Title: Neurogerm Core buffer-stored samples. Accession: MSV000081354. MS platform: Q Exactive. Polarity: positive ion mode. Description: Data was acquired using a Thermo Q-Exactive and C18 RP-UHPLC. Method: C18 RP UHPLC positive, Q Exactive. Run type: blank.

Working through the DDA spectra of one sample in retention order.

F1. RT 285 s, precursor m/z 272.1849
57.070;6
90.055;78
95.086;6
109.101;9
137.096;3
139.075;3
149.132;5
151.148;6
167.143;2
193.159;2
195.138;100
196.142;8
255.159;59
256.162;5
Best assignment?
Composition C14H26NO4+; not identified further. (p = 1.00).
Peaks: 57.070 C4H9+ | 95.086 C7H11+ | 109.101 C8H13+ | 149.132 C11H17+ | 151.148 C11H19+ | 195.138 C12H19O2+ (C2H7NO2 lost) | 255.159 C14H23O4+ (NH3 lost)

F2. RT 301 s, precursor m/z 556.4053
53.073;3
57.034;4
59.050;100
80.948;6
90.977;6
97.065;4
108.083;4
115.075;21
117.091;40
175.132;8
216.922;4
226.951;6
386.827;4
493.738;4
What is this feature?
Likely formula C27H54O10 ([M+NH4]+, ion C27H58NO10+). Class: Organooxygen compounds. (p = 0.94).
Ranked candidates for C27H54O10 [M+NH4]+: CC(O)COC(C)COC(C)COC(C)COC(C)COC(C)COC(C)COC(C)COCC1CO1 (in silico) (0.11) | CC(CO)OCC(C)OCC(C)OCC(C)OCC(C)OCC(C)OCC(C)OCC(C)OCC1CO1 (in silico) (0.03) | not listed (0.86)
Peaks: 59.050 C3H7O+ | 115.075 C6H11O2+ | 117.091 C6H13O2+ | 175.132 C9H19O3+

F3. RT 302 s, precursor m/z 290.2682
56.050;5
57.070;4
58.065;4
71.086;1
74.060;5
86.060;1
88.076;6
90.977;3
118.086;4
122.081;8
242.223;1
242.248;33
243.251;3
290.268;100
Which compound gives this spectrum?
Likely formula C16H35NO3 ([M+H]+, ion C16H36NO3+). Class: Organonitrogen compounds. (p = 0.90).
Ranked candidates for C16H35NO3 [M+H]+: N,N-bis(2-hydroxyethyl)dodecan-1-amine oxide, CCCCCCCCCCCC[N+]([O-])(CCO)CCO (0.49) | not listed (0.51)
Peaks: 56.050 C3H6N+ | 57.070 C4H9+ | 58.065 C3H8N+ | 74.060 C3H8NO+ | 88.076 C4H10NO+ | 118.086 C5H12NO2+ | 122.081 C4H12NO3+ | 242.248 C15H32NO+ (CH4O2 lost) | 290.268 C16H36NO3+ precursor

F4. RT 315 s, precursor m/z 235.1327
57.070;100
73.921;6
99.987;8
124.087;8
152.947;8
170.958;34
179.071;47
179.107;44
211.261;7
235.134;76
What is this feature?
Likely formula C14H18O3 ([M+H]+, ion C14H19O3+). (p = 0.90).
Peaks: 57.070 C4H9+ | 179.071 C10H11O3+ (C4H8 lost) | 179.107 C11H15O2+ (C3H4O lost) | 235.134 C14H19O3+ precursor

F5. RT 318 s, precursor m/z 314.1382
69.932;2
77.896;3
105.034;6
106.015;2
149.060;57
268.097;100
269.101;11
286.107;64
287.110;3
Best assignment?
Composition C18H20NO4+; not identified further. Class: Coumarins and derivatives. (p = 1.00).
Peaks: 105.034 C7H5O+ | 149.060 C9H9O2+ | 268.097 C16H14NO3+ (C2H6O lost) | 286.107 C16H16NO4+ (C2H4 lost)

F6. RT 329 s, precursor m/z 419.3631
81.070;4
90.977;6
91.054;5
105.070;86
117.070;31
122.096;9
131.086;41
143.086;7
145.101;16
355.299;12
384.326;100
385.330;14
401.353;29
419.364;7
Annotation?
Likely formula C26H46N2O2 ([M+H]+, ion C26H47N2O2+). (p = 0.85).
Peaks: 81.070 C6H9+ | 91.054 C7H7+ | 105.070 C8H9+ | 117.070 C9H9+ | 122.096 C8H12N+ | 131.086 C10H11+ | 143.086 C11H11+ | 145.101 C11H13+ | 355.299 C25H39O+ (CH8N2O lost) | 384.326 C26H42NO+ (H2O + NH3 lost) | 401.353 C26H45N2O+ (H2O lost) | 419.364 C26H47N2O2+ precursor

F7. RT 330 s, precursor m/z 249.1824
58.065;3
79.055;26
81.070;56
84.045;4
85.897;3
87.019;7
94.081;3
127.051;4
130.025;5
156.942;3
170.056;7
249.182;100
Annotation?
Composition C14H26NaO2+; not identified further. Another ion of the same compound would help confirm this. (p = 0.91).
Peaks: 79.055 C6H7+ | 81.070 C6H9+ | 249.182 C14H26NaO2+ precursor

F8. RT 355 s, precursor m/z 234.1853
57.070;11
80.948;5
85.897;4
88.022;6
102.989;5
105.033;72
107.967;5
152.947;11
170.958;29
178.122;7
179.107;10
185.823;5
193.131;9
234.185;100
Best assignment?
Composition C15H24NO+; not identified further. Class: Benzene and substituted derivatives. (p = 0.99).
Peaks: 57.070 C4H9+ | 105.033 C7H5O+ | 178.122 C11H16NO+ (C4H8 lost) | 234.185 C15H24NO+ precursor
